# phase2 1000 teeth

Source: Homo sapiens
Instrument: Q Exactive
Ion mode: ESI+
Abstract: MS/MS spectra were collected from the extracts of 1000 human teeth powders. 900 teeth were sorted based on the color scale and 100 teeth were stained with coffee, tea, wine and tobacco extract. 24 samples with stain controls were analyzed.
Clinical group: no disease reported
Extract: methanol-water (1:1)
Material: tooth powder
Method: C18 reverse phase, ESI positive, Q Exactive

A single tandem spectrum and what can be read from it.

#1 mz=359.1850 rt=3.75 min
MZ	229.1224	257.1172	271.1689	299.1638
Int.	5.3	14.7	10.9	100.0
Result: Ion formula C21H27O5+; adduct and structure open. Likely class: Prenol lipids. Confidence 0.99.
Peak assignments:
m/z 299.1638 C19H23O3+ (loss of C2H4O2)
m/z 271.1689 C18H23O2+ (loss of C3H4O3)
m/z 257.1172 C16H17O3+
m/z 229.1224 C15H17O2+
